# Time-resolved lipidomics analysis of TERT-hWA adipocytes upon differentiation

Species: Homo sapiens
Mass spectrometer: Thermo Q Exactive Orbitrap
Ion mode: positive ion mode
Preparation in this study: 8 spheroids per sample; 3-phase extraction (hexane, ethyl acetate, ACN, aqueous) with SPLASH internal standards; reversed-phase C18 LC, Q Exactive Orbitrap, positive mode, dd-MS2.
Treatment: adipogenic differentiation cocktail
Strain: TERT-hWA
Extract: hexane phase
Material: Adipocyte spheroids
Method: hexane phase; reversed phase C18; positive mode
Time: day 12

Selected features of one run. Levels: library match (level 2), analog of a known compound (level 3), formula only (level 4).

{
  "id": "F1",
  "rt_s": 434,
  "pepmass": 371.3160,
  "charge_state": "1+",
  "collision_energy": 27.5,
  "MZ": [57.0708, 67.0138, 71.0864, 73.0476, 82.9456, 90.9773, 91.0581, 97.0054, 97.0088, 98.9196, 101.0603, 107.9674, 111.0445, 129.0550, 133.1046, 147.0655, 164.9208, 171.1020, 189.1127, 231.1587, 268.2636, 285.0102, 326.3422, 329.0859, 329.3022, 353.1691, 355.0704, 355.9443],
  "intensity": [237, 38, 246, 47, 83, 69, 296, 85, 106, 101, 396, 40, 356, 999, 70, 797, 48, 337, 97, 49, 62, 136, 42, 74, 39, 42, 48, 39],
  "label": ["C4H9+", "", "C5H11+", "", "", "", "", "", "", "", "C5H9O2+", "", "C6H7O2+", "C6H9O3+", "", "C6H11O4+", "", "", "", "", "", "", "", "", "", "", "", ""]
}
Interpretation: Level 3: C22H42O4 | [M+H]+ | Di(2-ethylhexyl) adipate or isomer | CCCCC(CC)COC(=O)CCCCC(=O)OCC(CC)CCCC

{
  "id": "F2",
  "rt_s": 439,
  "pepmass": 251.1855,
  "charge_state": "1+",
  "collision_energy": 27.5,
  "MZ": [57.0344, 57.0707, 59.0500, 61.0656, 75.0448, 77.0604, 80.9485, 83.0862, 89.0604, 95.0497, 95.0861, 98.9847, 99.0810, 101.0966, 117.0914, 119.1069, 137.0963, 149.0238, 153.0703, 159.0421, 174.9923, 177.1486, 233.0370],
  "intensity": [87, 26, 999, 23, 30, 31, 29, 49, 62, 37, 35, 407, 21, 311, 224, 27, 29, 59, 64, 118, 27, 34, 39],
  "label": ["C3H5O+", "", "C3H7O+", "", "", "", "", "C6H11+", "C4H9O2+", "", "", "", "", "C6H13O+", "C6H13O2+", "", "", "", "", "", "", "", ""]
}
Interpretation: Likely formula C12H26O5 ([M+H]+, ion C12H27O5+). Class: Organooxygen compounds.
Candidates for C12H26O5 [M+H]+, with the chance of each: Tetrapropylene glycol, CC(O)COC(C)COC(C)COC(C)CO (31%); 1-[2-[2-(2-hydroxypropoxy)propoxy]propoxy]propan-2-ol, CC(O)COCC(C)OCC(C)OCC(C)O (6%); 3-[3-[3-(3-hydroxypropoxy)propoxy]propoxy]propan-1-ol, OCCCOCCCOCCCOCCCO (5%); CC(O)COC(C)COCC(C)OCC(C)O (3%); not listed (55%)

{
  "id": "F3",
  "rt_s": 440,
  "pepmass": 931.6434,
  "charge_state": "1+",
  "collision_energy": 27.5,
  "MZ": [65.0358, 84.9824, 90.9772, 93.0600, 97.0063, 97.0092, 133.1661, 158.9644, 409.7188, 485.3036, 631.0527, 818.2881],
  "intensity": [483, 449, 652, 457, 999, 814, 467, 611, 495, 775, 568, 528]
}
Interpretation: Unknown.

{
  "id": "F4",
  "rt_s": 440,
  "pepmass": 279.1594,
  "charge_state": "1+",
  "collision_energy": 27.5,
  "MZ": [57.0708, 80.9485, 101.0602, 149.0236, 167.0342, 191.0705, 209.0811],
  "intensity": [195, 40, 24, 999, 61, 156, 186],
  "label": ["C4H9+", "", "", "C8H5O3+", "C8H7O4+", "C11H11O3+ (loss of C5H12O)", "C11H13O4+ (loss of C5H10)"]
}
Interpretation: Likely formula C16H22O4 ([M+H]+, ion C16H23O4+). Class: Benzene and substituted derivatives.
Candidates for C16H22O4 [M+H]+, with the chance of each: 2-O-pentan-2-yl 1-O-propyl benzene-1,2-dicarboxylate, CCCOC(=O)c1ccccc1C(=O)OC(C)CCC (6%); Dibutyl phthalate, CCCCOC(=O)c1ccccc1C(=O)OCCCC (4%); Diisobutyl phthalate, CC(C)COC(=O)c1ccccc1C(=O)OCC(C)C (3%); not listed (87%)

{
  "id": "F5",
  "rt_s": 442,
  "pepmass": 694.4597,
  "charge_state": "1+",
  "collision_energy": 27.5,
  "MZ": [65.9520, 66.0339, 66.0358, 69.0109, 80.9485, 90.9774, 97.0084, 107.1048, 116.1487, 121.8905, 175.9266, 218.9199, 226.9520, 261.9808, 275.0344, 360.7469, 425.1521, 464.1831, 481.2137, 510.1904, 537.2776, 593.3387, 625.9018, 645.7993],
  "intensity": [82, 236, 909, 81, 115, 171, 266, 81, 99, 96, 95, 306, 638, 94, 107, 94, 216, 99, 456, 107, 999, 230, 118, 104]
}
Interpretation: No confident match or formula.

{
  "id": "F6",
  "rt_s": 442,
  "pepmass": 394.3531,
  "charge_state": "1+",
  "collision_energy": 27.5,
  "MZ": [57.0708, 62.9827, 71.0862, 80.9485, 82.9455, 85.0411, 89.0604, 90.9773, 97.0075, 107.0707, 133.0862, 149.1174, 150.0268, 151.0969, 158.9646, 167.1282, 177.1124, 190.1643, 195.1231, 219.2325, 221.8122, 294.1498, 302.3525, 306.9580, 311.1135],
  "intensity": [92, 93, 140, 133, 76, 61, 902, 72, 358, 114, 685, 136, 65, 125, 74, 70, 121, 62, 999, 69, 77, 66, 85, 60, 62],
  "label": ["C4H9+", "", "C5H11+", "", "", "", "", "", "", "C4H11O3+", "", "C7H17O3+", "", "C6H15O4+", "", "", "", "", "C8H19O5+", "", "", "", "", "", ""]
}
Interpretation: Likely formula C21H44O5 ([M+NH4]+, ion C21H48NO5+).
Candidates for C21H44O5 [M+NH4]+, with the chance of each: 2-[2-[2-(2-tridecoxyethoxy)ethoxy]ethoxy]ethanol, CCCCCCCCCCCCCOCCOCCOCCOCCO (13%); 2-[2-[2-(2-tridecan-7-yloxyethoxy)ethoxy]ethoxy]ethanol, CCCCCCC(CCCCCC)OCCOCCOCCOCCO (6%); CCCCCCCCCCCC(C)OCCOCCOCCOCCO (in silico) (4%); not listed (77%)

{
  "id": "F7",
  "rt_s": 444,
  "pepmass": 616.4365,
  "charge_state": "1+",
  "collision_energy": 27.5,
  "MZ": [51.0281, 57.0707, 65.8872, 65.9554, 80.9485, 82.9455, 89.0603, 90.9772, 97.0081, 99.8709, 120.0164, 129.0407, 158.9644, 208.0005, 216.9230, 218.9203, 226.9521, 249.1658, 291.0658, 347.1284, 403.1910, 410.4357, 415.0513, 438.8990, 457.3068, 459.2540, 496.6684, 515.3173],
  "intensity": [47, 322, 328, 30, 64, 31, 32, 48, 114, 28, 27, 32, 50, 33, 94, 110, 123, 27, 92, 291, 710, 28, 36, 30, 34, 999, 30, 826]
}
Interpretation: Unknown.

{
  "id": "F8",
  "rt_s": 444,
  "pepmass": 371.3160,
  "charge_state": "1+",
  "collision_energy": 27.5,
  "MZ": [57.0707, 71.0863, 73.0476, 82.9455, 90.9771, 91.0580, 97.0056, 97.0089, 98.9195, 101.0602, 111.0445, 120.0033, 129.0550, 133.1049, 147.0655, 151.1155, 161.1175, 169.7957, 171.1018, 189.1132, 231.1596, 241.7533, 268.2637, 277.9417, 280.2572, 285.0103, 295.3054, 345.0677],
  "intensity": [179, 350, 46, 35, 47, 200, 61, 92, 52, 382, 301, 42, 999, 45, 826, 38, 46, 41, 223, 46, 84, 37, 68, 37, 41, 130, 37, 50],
  "label": ["C4H9+", "C5H11+", "", "", "", "", "", "", "", "C5H9O2+", "C6H7O2+", "", "C6H9O3+", "", "C6H11O4+", "", "", "", "", "", "", "", "", "", "", "", "", ""]
}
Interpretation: Tentative: Di(2-ethylhexyl) adipate (C22H42O4, [M+H]+), CCCCC(CC)COC(=O)CCCCC(=O)OCC(CC)CCCC, or a close isomer.

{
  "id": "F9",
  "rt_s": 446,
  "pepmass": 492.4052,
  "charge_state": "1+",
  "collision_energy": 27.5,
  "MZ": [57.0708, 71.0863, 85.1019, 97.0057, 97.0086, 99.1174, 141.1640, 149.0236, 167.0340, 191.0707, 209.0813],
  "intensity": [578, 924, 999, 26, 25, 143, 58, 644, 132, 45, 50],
  "label": ["C4H9+", "C5H11+", "C6H13+", "", "", "C7H15+", "C10H21+", "C8H5O3+", "C8H7O4+", "C11H11O3+", "C11H13O4+"]
}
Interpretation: Likely formula C30H50O4 ([M+NH4]+, ion C30H54NO4+).
Candidates for C30H50O4 [M+NH4]+, with the chance of each: Diundecyl phthalate, CCCCCCCCCCCOC(=O)c1ccccc1C(=O)OCCCCCCCCCCC (15%); bis(9-methyldecyl) benzene-1,2-dicarboxylate, CC(C)CCCCCCCCOC(=O)c1ccccc1C(=O)OCCCCCCCCC(C)C (11%); 1-O-decyl 2-O-dodecyl benzene-1,2-dicarboxylate, CCCCCCCCCCCCOC(=O)c1ccccc1C(=O)OCCCCCCCCCC (4%); not listed (70%)

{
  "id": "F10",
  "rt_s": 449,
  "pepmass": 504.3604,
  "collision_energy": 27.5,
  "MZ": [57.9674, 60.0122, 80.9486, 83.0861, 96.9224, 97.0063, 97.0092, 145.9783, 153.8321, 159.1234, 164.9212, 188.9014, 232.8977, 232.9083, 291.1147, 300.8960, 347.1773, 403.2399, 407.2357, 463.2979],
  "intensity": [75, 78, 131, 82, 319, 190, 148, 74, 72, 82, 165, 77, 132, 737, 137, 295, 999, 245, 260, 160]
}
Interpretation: No confident match or formula.

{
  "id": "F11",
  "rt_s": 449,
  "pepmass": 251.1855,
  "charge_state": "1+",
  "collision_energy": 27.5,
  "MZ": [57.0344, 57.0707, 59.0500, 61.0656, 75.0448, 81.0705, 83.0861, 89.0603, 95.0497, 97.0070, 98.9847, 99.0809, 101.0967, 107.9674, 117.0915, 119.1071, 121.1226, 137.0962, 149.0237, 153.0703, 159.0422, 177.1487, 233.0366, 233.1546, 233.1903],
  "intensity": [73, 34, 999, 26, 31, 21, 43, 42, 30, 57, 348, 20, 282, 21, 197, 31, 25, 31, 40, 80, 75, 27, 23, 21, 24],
  "label": ["C3H5O+", "", "C3H7O+", "", "", "", "C6H11+", "C4H9O2+", "", "", "", "", "C6H13O+", "", "C6H13O2+", "", "", "", "", "", "", "", "", "", ""]
}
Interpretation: Likely formula C12H26O5 ([M+H]+, ion C12H27O5+).
Candidates for C12H26O5 [M+H]+, with the chance of each: Tetrapropylene glycol, CC(O)COC(C)COC(C)COC(C)CO (31%); 1-[2-[2-(2-hydroxypropoxy)propoxy]propoxy]propan-2-ol, CC(O)COCC(C)OCC(C)OCC(C)O (6%); 3-[3-[3-(3-hydroxypropoxy)propoxy]propoxy]propan-1-ol, OCCCOCCCOCCCOCCCO (5%); CC(O)COC(C)COCC(C)OCC(C)O (3%); not listed (55%)

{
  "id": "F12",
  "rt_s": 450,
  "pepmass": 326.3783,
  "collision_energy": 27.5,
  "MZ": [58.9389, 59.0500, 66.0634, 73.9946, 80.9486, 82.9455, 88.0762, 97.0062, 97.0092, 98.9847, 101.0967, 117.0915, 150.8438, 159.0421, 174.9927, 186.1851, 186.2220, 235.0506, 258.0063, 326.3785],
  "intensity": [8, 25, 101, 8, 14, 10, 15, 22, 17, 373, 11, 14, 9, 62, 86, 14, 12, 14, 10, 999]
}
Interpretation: No annotation.
